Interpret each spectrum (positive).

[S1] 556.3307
81.0701 (23, C6H9+), 95.0857 (32, C7H11+), 97.1014 (20, C7H13+), 109.1015 (22, C8H13+), 126.0224 (100, C2H8NO3S+), 145.1017 (20, C11H13+), 147.1173 (19, C11H15+), 159.1171 (35, C12H15+), 161.1327 (28, C12H17+), 211.1487 (19, C16H19+), 253.1954 (35, C19H25+), 269.1903 (37, C19H25O+), 349.2895 (20, C26H37+), 367.3000 (19, C26H39O+), 377.2844 (48, C27H37O+), 395.2950 (35, C27H39O2+), 502.2993 (38, C29H44NO4S+), 520.3114 (33, C29H46NO5S+)
Best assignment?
Ion C29H50NO7S+, likely [M+H]+ of C29H49NO7S; structure open. Class: Steroids and steroid derivatives. (p = 0.85). tR 222 s.

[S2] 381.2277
86.0966 (7), 105.0702 (14, C8H9+), 120.0812 (13), 131.0861 (8, C10H11+), 133.1017 (7, C10H13+), 147.1173 (9, C11H15+), 151.0758 (15, C9H11O2+), 157.1015 (11, C12H13+), 175.1122 (7, C12H15O+), 263.1797 (7, C20H23+), 283.1698 (15, C19H23O2+), 301.1804 (11, C19H25O3+), 309.1854 (9, C21H25O2+), 327.1960 (14, C21H27O3+), 345.2065 (100, C21H29O4+), 346.2099 (26), 347.1857 (9, C20H27O5+), 363.2170 (19, C21H31O5+)
What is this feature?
Formula only (level 4): ion C21H33O6+; adduct uncertain. tR 173 s.

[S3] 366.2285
81.0701 (6, C6H9+), 95.0857 (7, C7H11+), 126.0224 (8), 133.1017 (4, C10H13+), 180.1023 (9, C10H14NO2+), 209.1331 (10), 211.1125 (22), 249.1642 (9, C19H21+), 267.1748 (100, C19H23O+), 268.1782 (22), 285.1855 (31, C19H25O2+), 286.1888 (7), 298.1807 (19, C19H24NO2+), 303.1962 (6, C19H27O3+), 313.1804 (18, C20H25O3+), 314.1834 (4), 331.1909 (51, C20H27O4+), 332.1945 (14)
What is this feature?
Ion C20H32NO5+, likely [M+NH4]+ of C20H28O5; structure open. Class: Prenol lipids. (p = 0.92). tR 205 s.

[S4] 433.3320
69.0703 (17, C5H9+), 81.0702 (33, C6H9+), 99.0807 (46, C6H11O+), 107.0858 (13, C8H11+), 109.1016 (21, C8H13+), 121.1017 (11, C9H13+), 125.0966 (15, C8H13O+), 145.1018 (22, C11H13+), 147.1174 (13, C11H15+), 159.1172 (17, C12H15+), 253.1956 (39), 271.2061 (100, C19H27O+), 272.2094 (21), 289.2167 (14, C19H29O2+), 379.3002 (17, C27H39O+), 397.3108 (22, C27H41O2+), 415.3214 (36, C27H43O3+), 433.3320 (30, precursor)
What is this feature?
The ion is C27H45O4+. (p = 1.00). tR 222 s.

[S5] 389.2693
81.0695 (13, C6H9+), 95.0850 (23, C7H11+), 107.0851 (17, C8H11+), 119.0860 (15, C9H11+), 123.0801 (13, C8H11O+), 145.1017 (17, C11H13+), 147.1173 (15, C11H15+), 157.1015 (19, C12H13+), 159.1171 (19, C12H15+), 197.1335 (13, C15H17+), 211.1488 (28, C16H19+), 335.2375 (36, C24H31O+), 336.2411 (13), 353.2481 (100, C24H33O2+), 354.2515 (30), 371.2586 (74, C24H35O3+), 372.2620 (23), 389.2694 (22, precursor)
Annotation?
The ion is C24H37O4+. Class: Steroids and steroid derivatives. (p = 1.00). tR 204 s.

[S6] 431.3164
69.0703 (39, C5H9+), 81.0702 (63, C6H9+), 95.0857 (47, C7H11+), 99.0807 (50, C6H11O+), 107.0859 (42, C8H11+), 109.1016 (100, C8H13+), 121.1017 (37, C9H13+), 145.1018 (47, C11H13+), 147.1174 (35, C11H15+), 159.1171 (42, C12H15+), 161.1327 (35, C12H17+), 253.1954 (46, C19H25+), 269.1907 (39, C19H25O+), 271.2062 (75, C19H27O+), 287.2011 (44, C19H27O2+), 395.2953 (40, C27H39O2+), 413.3061 (42, C27H41O3+), 431.3158 (68, precursor)
Annotation?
The ion is C27H43O4+. (p = 1.00). tR 196 s.

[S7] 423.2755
81.0701 (22, C6H9+), 95.0857 (28, C7H11+), 211.1488 (47, C16H19+), 225.1643 (25, C17H21+), 229.1593 (28, C16H21O+), 255.1494 (22), 301.1552 (37), 305.2271 (22), 323.2373 (30, C23H31O+), 333.2217 (26, C24H29O+), 351.2325 (100, C24H31O2+), 352.2358 (30), 353.2483 (36), 369.2431 (92, C24H33O3+), 370.2467 (28), 371.2589 (32), 387.2539 (34, C24H35O4+), 405.2643 (37, C24H37O5+)
Annotation?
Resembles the [M+H]+ spectrum of 3-alpha-7-beta-12-keto (CC(CCC(=O)O)C1CCC2C3C(O)CC4CC(O)CCC4(C)C3CC(=O)C12C, m/z 407.2792); the precursor differs by +O. Ion C24H39O6+, neutral C24H38O6. The link is tentative. tR 203 s.

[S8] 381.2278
81.0702 (12, C6H9+), 95.0857 (15, C7H11+), 105.0702 (16, C8H9+), 107.0858 (16, C8H11+), 109.1016 (12, C8H13+), 119.0861 (14, C9H11+), 147.1175 (44, C11H15+), 175.1124 (100, C12H15O+), 176.1158 (12), 193.1233 (89, C12H17O2+), 283.1702 (30, C19H23O2+), 301.1553 (47), 301.1806 (14, C19H25O3+), 329.1753 (13, C20H25O4+), 345.2066 (60, C21H29O4+), 346.2102 (15), 363.2173 (53, C21H31O5+), 364.2208 (17)
Which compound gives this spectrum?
The ion is C21H33O6+. (p = 0.99). tR 185 s.

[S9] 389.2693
81.0702 (43, C6H9+), 93.0701 (36, C7H9+), 95.0857 (46, C7H11+), 105.0703 (28, C8H9+), 107.0859 (51, C8H11+), 109.1016 (30, C8H13+), 119.0861 (40, C9H11+), 121.1016 (30, C9H13+), 133.1018 (37, C10H13+), 145.1018 (34, C11H13+), 147.1175 (37, C11H15+), 149.0238 (30, C8H5O3+), 157.1016 (30, C12H13+), 159.1172 (41, C12H15+), 161.1330 (27, C12H17+), 335.2380 (39, C24H31O+), 353.2483 (100, C24H33O2+), 371.2590 (62, C24H35O3+)
Annotation?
The ion is C24H37O4+. Class: Steroids and steroid derivatives. (p = 1.00). tR 193 s.

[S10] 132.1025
56.9654 (4), 69.0703 (5, C5H9+), 79.0182 (5), 86.0967 (100, C5H12N+), 87.0043 (5), 87.1000 (6), 88.0045 (26), 88.0238 (12), 89.0022 (14), 97.0098 (18), 97.0287 (4), 98.0075 (10), 115.9647 (6)
Which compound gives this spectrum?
Ion C6H14NO2+, likely [M+H]+ of C6H13NO2; structure open. Class: Carboxylic acids and derivatives. (p = 0.97). tR 192 s.
Ranked candidates for C6H13NO2 [M+H]+: 6% Leucine, CC(C)CC(N)C(=O)O; 6% Isoleucine, CCC(C)C(N)C(=O)O; 4% Norleucine, CCCCC(N)C(=O)O; 84% none of these

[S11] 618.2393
70.0655 (6, C4H8N+), 148.0045 (100, C2H7NNaO3S+), 252.1626 (7, C11H26NO3S+), 359.2354 (4), 395.2566 (23), 396.2598 (7), 404.1978 (11), 419.2213 (47), 420.2246 (6), 484.2502 (15, C25H40O7S+•), 485.2536 (5), 502.2609 (13, C25H42O8S+•), 503.2646 (5), 520.2729 (19, C26H43NNaO6S+), 521.2761 (7), 587.2877 (6)
Which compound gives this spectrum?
Ion C26H45NNaO10S2+, likely [M+Na]+ of C26H45NO10S2; structure open. Class: Steroids and steroid derivatives. (p = 0.97). tR 188 s.

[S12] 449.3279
81.0702 (40, C6H9+), 95.0857 (50, C7H11+), 99.0806 (31, C6H11O+), 107.0858 (39, C8H11+), 109.1016 (40, C8H13+), 133.1019 (31, C10H13+), 145.1017 (61, C11H13+), 157.1015 (33, C12H13+), 159.1171 (49, C12H15+), 211.1489 (34, C16H19+), 253.1956 (63), 269.1904 (31), 271.2061 (94, C19H27O+), 287.2010 (100, C19H27O2+), 395.2954 (64, C27H39O2+), 413.3057 (39, C27H41O3+), 431.3166 (35, C27H43O4+), 449.3273 (35, precursor)
Identity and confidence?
Ion C27H45O5+, likely [M+H]+ of C27H44O5; structure open. Class: Steroids and steroid derivatives. (p = 0.73). tR 199 s.

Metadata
Sample origin: Mus musculus
Mass spectrometer: Q-Exactive
Study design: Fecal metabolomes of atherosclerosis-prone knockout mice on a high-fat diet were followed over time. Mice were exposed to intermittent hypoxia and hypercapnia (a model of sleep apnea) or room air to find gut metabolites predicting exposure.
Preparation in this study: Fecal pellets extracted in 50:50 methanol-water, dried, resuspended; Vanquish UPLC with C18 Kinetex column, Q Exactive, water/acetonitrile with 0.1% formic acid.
Sample metadata: material: feces
Dataset: assorted dataset
